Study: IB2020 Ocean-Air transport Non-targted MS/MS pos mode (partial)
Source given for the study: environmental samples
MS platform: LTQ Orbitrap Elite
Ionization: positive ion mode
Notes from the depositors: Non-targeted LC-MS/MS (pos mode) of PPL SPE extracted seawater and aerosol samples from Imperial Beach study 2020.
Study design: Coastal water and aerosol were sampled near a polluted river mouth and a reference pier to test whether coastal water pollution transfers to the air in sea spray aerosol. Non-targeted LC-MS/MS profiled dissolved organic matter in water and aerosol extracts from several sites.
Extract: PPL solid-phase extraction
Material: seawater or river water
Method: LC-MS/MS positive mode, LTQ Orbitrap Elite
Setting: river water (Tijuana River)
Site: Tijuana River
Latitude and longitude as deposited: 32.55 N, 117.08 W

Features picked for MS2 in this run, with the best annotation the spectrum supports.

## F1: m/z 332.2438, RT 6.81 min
88.075=100 = C4H10NO+
106.086=28 = C4H12NO2+
126.090=10 = C7H12NO+
191.105=24
223.132=14
258.154=10
271.191=54
314.209=10
314.268=10
315.158=8
-> Ion C17H34NO5+, likely [M+H]+ of C17H33NO5; structure open. Estimated probability 0.95.
Structure candidates for C17H33NO5 [M+H]+, most likely first: O=C(O)CCCCCCCCCCCC(=O)OCCNCCO (in silico) (21%); none of these (79%)

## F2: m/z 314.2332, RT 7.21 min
50.967=2
70.006=4
70.069=3
85.028=20 = C4H5O2+
90.957=4
115.075=2 = C6H11O2+
128.074=2
137.158=2
144.101=3 = C7H14NO2+
153.127=6 = C10H17O+
177.188=2
255.159=17 = C14H23O4+ (loss of C3H9N)
258.229=5
285.030=3
290.011=3
295.016=7
314.233=100 = precursor
-> [M+H]+ of CAR 10:1, C17H31NO4 (rule-based lipid annotation).

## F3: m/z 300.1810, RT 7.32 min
116.070=26 = C5H10NO2+
144.065=57 = C6H10NO3+
176.091=100 = C7H14NO4+
240.158=24 = C13H22NO3+ (loss of C2H4O2)
268.055=58
277.004=21
287.999=36
-> Composition C15H26NO5+; not identified further. Estimated probability 0.99.

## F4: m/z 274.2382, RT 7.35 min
58.065=1 = C3H8N+
256.227=2 = C15H30NO2+ (loss of H2O)
256.262=1
274.237=100 = precursor
-> Composition C15H32NO3+; not identified further. Estimated probability 0.97.

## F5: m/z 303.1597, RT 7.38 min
285.148=55 = C18H21O3+ (loss of H2O)
303.159=100 = precursor
-> Ion C18H23O4+, likely [M+H]+ of C18H22O4; structure open. Estimated probability 0.75.
Structure candidates for C18H22O4 [M+H]+, most likely first: CC1(C)CCCC2(C)c3cc(O)c(C(=O)O)cc3C(=O)CC12 (in silico) (5%); Compound3 from S.guyanensis, CC1(C)C(=O)CCC2(C)c3cc(O)c(C(=O)O)cc3CCC12 (5%); CC1=C2C=C3CCC4C(C)(C)OC(=O)C4(C)C3CC2OC1=O (4%); CC1=CC2c3c(cc(C)c(C(=O)O)c3O)OC(C)(C)C2CC1 (3%); none of these (83%)

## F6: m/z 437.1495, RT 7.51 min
111.055=7
115.075=12
178.078=4
180.079=9 = C13H10N+
190.065=9 = C14H8N+
203.058=4 = C8H12ClN2O2+
206.083=7
207.091=100 = C14H11N2+
235.098=63 = C14H11N4+
354.263=5
355.269=4
431.997=5
-> Level 2: Losartan carboxylic acid | C22H21ClN6O2 | [M+H]+ | CCCCc1nc(Cl)c(C(=O)O)n1Cc1ccc(-c2ccccc2-c2nn[nH]n2)cc1

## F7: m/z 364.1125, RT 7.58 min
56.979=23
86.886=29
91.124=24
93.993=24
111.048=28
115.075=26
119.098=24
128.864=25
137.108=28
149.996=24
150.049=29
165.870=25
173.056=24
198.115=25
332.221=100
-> Unknown.

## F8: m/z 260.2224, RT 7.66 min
70.065=4
88.075=100 = C4H10NO+
106.086=24 = C4H12NO2+
155.143=2
199.169=87 = C12H23O2+ (loss of C2H7NO)
216.056=10
240.057=8
244.052=8
248.062=2
255.022=2
260.222=46 = precursor
-> Ion C14H30NO3+, likely [M+H]+ of C14H29NO3; structure open. Estimated probability 1.00.
Structure candidates for C14H29NO3 [M+H]+, most likely first: N,N-bis(2-hydroxyethyl)decanamide, CCCCCCCCCC(=O)N(CCO)CCO (30%); 2-(2-hydroxyethylamino)ethyl decanoate, CCCCCCCCCC(=O)OCCNCCO (9%); none of these (61%)

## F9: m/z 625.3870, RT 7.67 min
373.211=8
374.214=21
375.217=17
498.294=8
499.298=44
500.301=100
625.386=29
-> Unassigned.

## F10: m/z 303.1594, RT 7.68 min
243.137=2
257.153=3 = C17H21O2+ (loss of CH2O2)
285.148=58 = C18H21O3+ (loss of H2O)
286.151=13
303.158=100 = precursor
-> Ion C18H23O4+, likely [M+H]+ of C18H22O4; structure open. Estimated probability 0.84.

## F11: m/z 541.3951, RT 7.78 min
57.034=5 = C3H5O+
59.049=92 = C3H7O+
97.065=4
99.081=6 = C6H11O+
101.096=4 = C6H13O+
115.075=12 = C6H11O2+
117.091=100 = C6H13O2+
175.132=17 = C9H19O3+
233.175=6 = C12H25O4+
475.293=3
527.994=3
-> Putatively PPG (9) (C27H56O10, [M+H]+): CC(O)COC(C)COC(C)COC(C)COC(C)COC(C)COC(C)COC(C)COC(C)CO

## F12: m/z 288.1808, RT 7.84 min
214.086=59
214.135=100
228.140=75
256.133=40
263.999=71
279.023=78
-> Unknown.

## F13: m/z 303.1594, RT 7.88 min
213.163=1
257.153=3 = C17H21O2+ (loss of CH2O2)
258.157=1
259.168=1
285.148=38 = C18H21O3+ (loss of H2O)
286.151=11
303.159=100 = precursor
-> Ion C18H23O4+, likely [M+H]+ of C18H22O4; structure open. Estimated probability 0.74.
Structure candidates for C18H22O4 [M+H]+, most likely first: CC1(C)CCCC2(C)c3cc(O)c(C(=O)O)cc3C(=O)CC12 (in silico) (5%); Compound3 from S.guyanensis, CC1(C)C(=O)CCC2(C)c3cc(O)c(C(=O)O)cc3CCC12 (5%); CC1=C2C=C3CCC4C(C)(C)OC(=O)C4(C)C3CC2OC1=O (4%); CC1=CC2c3c(cc(C)c(C(=O)O)c3O)OC(C)(C)C2CC1 (3%); none of these (83%)

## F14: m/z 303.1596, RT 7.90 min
213.164=1
229.158=1
233.080=1
243.137=1
257.153=3 = C17H21O2+ (loss of CH2O2)
259.168=1
271.172=1
285.148=35 = C18H21O3+ (loss of H2O)
303.159=100 = precursor
-> Ion C18H23O4+, likely [M+H]+ of C18H22O4; structure open. Estimated probability 0.75.
Structure candidates for C18H22O4 [M+H]+, most likely first: CC1(C)CCCC2(C)c3cc(O)c(C(=O)O)cc3C(=O)CC12 (in silico) (5%); Compound3 from S.guyanensis, CC1(C)C(=O)CCC2(C)c3cc(O)c(C(=O)O)cc3CCC12 (5%); CC1=C2C=C3CCC4C(C)(C)OC(=O)C4(C)C3CC2OC1=O (4%); CC1=CC2c3c(cc(C)c(C(=O)O)c3O)OC(C)(C)C2CC1 (3%); none of these (83%)

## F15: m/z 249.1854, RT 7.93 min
119.085=2
133.101=3
147.116=3
161.096=10 = C11H13O+ (loss of C5H12O)
173.132=3
175.111=7 = C12H15O+ (loss of C4H10O)
175.148=2
187.147=2
189.127=8 = C13H17O+ (loss of C3H8O)
189.163=5 = C14H21+ (loss of C2H4O2)
191.143=7 = C13H19O+ (loss of C3H6O)
205.158=2
207.117=2
207.137=2
213.163=3
217.122=5
221.097=3
221.131=2
221.153=2
229.065=4
231.174=86 = C16H23O+ (loss of H2O)
249.183=100 = precursor
-> Ion C16H25O2+, likely [M+H]+ of C16H24O2; structure open. Estimated probability 0.96.
Structure candidates for C16H24O2 [M+H]+, most likely first: CC1=C2CC3CC(CO)C(C)C2(CC1=O)C3(C)C (13%); CCCC1CCC2=C(CCC3(C)C2=CCC3O)O1 (8%); CC1(C)CCCC2(C)C1=CC(=O)C1(C)OCCC21 (4%); none of these (75%)

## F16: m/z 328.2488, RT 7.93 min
99.044=100 = C5H7O2+
158.117=2
160.096=3
171.064=2
269.174=26 = C15H25O4+ (loss of C3H9N)
328.251=37
-> Composition C18H34NO4+; not identified further. Estimated probability 0.99.

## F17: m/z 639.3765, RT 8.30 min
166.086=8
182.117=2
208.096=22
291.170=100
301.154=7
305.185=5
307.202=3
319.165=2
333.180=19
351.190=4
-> Not annotated.

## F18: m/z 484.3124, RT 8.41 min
73.064=44 = C4H9O+
87.044=3
131.070=32 = C6H11O3+
145.085=100 = C7H13O3+
271.130=4
-> Ion C22H46NO10+, likely [M+NH4]+ of C22H42O10; structure open. Estimated probability 0.91.
